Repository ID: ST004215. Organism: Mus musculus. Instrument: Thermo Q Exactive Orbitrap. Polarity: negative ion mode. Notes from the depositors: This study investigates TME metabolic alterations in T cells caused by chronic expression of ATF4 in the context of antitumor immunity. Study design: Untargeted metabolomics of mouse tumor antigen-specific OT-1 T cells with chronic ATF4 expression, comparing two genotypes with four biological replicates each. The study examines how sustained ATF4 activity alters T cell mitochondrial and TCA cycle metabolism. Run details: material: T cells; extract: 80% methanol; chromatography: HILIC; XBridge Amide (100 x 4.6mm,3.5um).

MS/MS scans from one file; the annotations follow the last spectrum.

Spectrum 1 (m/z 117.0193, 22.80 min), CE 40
59.0137[84] "C2H3O2- (loss of C2H2O2)"
71.0504[87]
72.0094[7]
72.9842[9]
73.0296[100] "C3H5O2- (loss of CO2)"
74.0249[15]
75.0090[40] "C2H3O3- (loss of C2H2O)"
99.0088[8] "C4H3O3- (loss of H2O)"
109.9114[8]
117.0197[31] "precursor"
Spectrum 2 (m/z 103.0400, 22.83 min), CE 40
59.0136[100] "C2H3O2- (loss of C2H4O)"
68.9581[24]
72.9934[30] "C2HO3- (loss of C2H6)"
77.9323[26]
Spectrum 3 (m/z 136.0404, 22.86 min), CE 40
66.0193[2]
92.0507[100] "C6H6N- (loss of CO2)"
93.0347[5] "C6H5O- (loss of HNCO)"
93.0457[3]
93.0544[4]
108.0456[16] "C6H6NO- (loss of CO)"
136.0405[24] "precursor"
Spectrum 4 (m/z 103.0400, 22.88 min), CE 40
57.0344[89] "C3H5O- (loss of CH2O2)"
59.0137[100] "C2H3O2- (loss of C2H4O)"
73.0296[37] "C3H5O2- (loss of CH2O)"
85.0296[31] "C4H5O2- (loss of H2O)"
101.0245[20]
103.0401[86] "precursor"
Spectrum 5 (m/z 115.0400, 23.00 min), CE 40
51.9677[13]
51.9705[13]
59.0137[64] "C2H3O2- (loss of C3H4O)"
71.0503[90] "C4H7O- (loss of CO2)"
74.0248[26]
115.0400[100] "precursor"
Spectrum 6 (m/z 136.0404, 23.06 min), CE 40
56.9812[2]
69.0375[3]
85.9726[3]
92.0507[100] "C6H6N- (loss of CO2)"
93.0349[5] "C6H5O- (loss of HNCO)"
93.0543[4]
108.0458[11] "C6H6NO- (loss of CO)"
132.9504[3]
136.0405[24] "precursor"
Spectrum 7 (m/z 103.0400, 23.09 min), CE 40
57.0344[100] "C3H5O- (loss of CH2O2)"
59.0137[98] "C2H3O2- (loss of C2H4O)"
68.9495[5]
73.0297[45] "C3H5O2- (loss of CH2O)"
85.0298[34] "C4H5O2- (loss of H2O)"
87.9945[6]
101.0245[14]
103.0401[86] "precursor"
Spectrum 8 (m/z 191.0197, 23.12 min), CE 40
57.0343[5] "C3H5O- (loss of C3H2O6)"
59.0136[23] "C2H3O2- acetate or sugar cross-ring ion"
85.0299[36] "C4H5O2- (loss of C2H2O5)"
87.0089[42] "C3H3O3- (loss of C3H4O4)"
111.0088[100] "C5H3O3- (loss of CH4O4)"
117.0203[4]
129.0198[11] "C5H5O4- (loss of CH2O3)"
130.0873[16]
131.0713[7]
131.0909[4]
135.1180[4]
Spectrum 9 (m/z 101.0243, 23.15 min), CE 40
57.0346[32] "C3H5O- (loss of CO2)"
58.0295[25]
59.0136[58] "C2H3O2- (loss of C2H2O)"
73.0297[100] "C3H5O2- (loss of CO)"
101.0246[93] "precursor"
Spectrum 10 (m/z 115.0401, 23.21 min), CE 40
59.0137[38] "C2H3O2- (loss of C3H4O)"
71.0502[66] "C4H7O- (loss of CO2)"
74.0247[20]
115.0404[100] "precursor"
Spectrum 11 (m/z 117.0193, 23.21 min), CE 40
59.0137[100] "C2H3O2- (loss of C2H2O2)"
71.0503[93]
72.0092[10]
73.0297[100] "C3H5O2- (loss of CO2)"
74.0250[11]
75.0090[28] "C2H3O3- (loss of C2H2O)"
99.0088[10] "C4H3O3- (loss of H2O)"
117.0196[22] "precursor"
Spectrum 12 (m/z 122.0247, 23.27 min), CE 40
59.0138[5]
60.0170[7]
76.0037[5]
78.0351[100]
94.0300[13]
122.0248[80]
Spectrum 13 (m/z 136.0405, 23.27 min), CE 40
67.8911[3]
92.0508[100] "C6H6N- (loss of CO2)"
93.0345[10] "C6H5O- (loss of HNCO)"
93.0459[4]
108.0459[18] "C6H6NO- (loss of CO)"
118.9606[4]
133.0816[3]
136.0407[25] "precursor"
Spectrum 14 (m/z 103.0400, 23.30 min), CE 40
57.0344[96] "C3H5O- (loss of CH2O2)"
59.0137[100] "C2H3O2- (loss of C2H4O)"
73.0296[42] "C3H5O2- (loss of CH2O)"
85.0297[40] "C4H5O2- (loss of H2O)"
94.8729[8]
101.0246[10]
103.0400[90] "precursor"
Spectrum 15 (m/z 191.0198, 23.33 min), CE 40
57.0343[6] "C3H5O- (loss of C3H2O6)"
59.0136[18] "C2H3O2- acetate or sugar cross-ring ion"
70.9893[4]
73.0296[5]
85.0299[41] "C4H5O2- (loss of C2H2O5)"
87.0090[44] "C3H3O3- (loss of C3H4O4)"
95.0818[5]
111.0088[100] "C5H3O3- (loss of CH4O4)"
113.9700[4]
129.0192[6] "C5H5O4- (loss of CH2O3)"
130.0874[10]
131.0709[6]
139.8639[4]
182.0235[5]
191.0197[6] "precursor"
Spectrum 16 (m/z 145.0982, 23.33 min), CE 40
59.0137[7] "C2H3O2- (loss of C4H10N2)"
70.9828[7]
83.0505[9] "C5H7O- (loss of CH6N2O)"
99.0814[8]
101.0608[10] "C5H9O2- (loss of CH4N2)"
145.0983[100] "precursor"
Spectrum 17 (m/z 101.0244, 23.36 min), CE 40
51.0742[23]
55.9405[23]
56.9956[30]
57.0344[29] "C3H5O- (loss of CO2)"
59.0136[39] "C2H3O2- (loss of C2H2O)"
73.0297[80] "C3H5O2- (loss of CO)"
89.9641[23]
101.0242[100] "precursor"
Spectrum 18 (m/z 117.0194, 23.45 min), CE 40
59.0137[81] "C2H3O2- (loss of C2H2O2)"
61.9657[9]
71.0504[79]
72.0095[10]
73.0296[100] "C3H5O2- (loss of CO2)"
74.0247[10]
75.0090[31] "C2H3O3- (loss of C2H2O)"
89.9057[8]
99.0450[10]
117.0193[31] "precursor"

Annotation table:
1 (117.0193): Composition C4H5O4-; not identified further.
2 (103.0400): Composition C4H7O3-; not identified further. (p = 1.00)
3 (136.0404): Ion C7H6NO2-, likely [M-H]- of C7H7NO2; structure open.
Candidates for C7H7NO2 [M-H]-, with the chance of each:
2-Aminobenzoic acid, Nc1ccccc1C(=O)O (0.05)
N-hydroxy-N-phenylformamide, O=CN(O)c1ccccc1 (0.03)
4-aminobenzoic acid, Nc1ccc(C(=O)O)cc1 (0.03)
not listed (0.89)
4 (103.0400): Composition C4H7O3-; not identified further.
5 (115.0400): Ion C5H7O3-, likely [M-H]- of C5H8O3; structure open. (p = 0.99).
Candidates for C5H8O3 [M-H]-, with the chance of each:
5-oxopentanoate, O=CCCCC(=O)O (0.28)
3-hydroxypent-3-enoic acid, CC=C(O)CC(=O)O (0.09)
4-hydroxypent-2-enoic acid, CC(O)C=CC(=O)O (0.03)
not listed (0.60)
6 (136.0404): Ion C7H6NO2-, likely [M-H]- of C7H7NO2; structure open.
Candidates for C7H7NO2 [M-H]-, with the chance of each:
2-Aminobenzoic acid, Nc1ccccc1C(=O)O (0.05)
N-hydroxy-N-phenylformamide, O=CN(O)c1ccccc1 (0.03)
4-aminobenzoic acid, Nc1ccc(C(=O)O)cc1 (0.03)
not listed (0.89)
7 (103.0400): Composition C4H7O3-; not identified further. (p = 1.00)
8 (191.0197): Level 2: Citric acid | C6H8O7 | [M-H]- | O=C(O)CC(O)(CC(=O)O)C(=O)O. Compound class: Carboxylic acids and derivatives.
9 (101.0243): Composition C4H5O3-; not identified further.
10 (115.0401): Ion C5H7O3-, likely [M-H]- of C5H8O3; structure open. (p = 0.99).
Candidates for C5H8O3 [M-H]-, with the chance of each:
5-oxopentanoate, O=CCCCC(=O)O (0.28)
3-hydroxypent-3-enoic acid, CC=C(O)CC(=O)O (0.09)
4-hydroxypent-2-enoic acid, CC(O)C=CC(=O)O (0.03)
not listed (0.60)
11 (117.0193): Composition C4H5O4-; not identified further.
12 (122.0247): Unknown.
13 (136.0405): Ion C7H6NO2-, likely [M-H]- of C7H7NO2; structure open. (p = 0.98).
Candidates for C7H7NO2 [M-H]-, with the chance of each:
2-Aminobenzoic acid, Nc1ccccc1C(=O)O (0.05)
N-hydroxy-N-phenylformamide, O=CN(O)c1ccccc1 (0.03)
4-aminobenzoic acid, Nc1ccc(C(=O)O)cc1 (0.03)
not listed (0.89)
14 (103.0400): Composition C4H7O3-; not identified further.
15 (191.0198): [M-H]-, C6H8O7, O=C(O)CC(O)(CC(=O)O)C(=O)O, Citric acid [level 2]. Belongs to Organic acids and derivatives > Carboxylic acids and derivatives.
16 (145.0982): Composition C6H13N2O2-; not identified further.
17 (101.0244): Composition C4H5O3-; not identified further.
18 (117.0194): Composition C4H5O4-; not identified further. (p = 1.00)
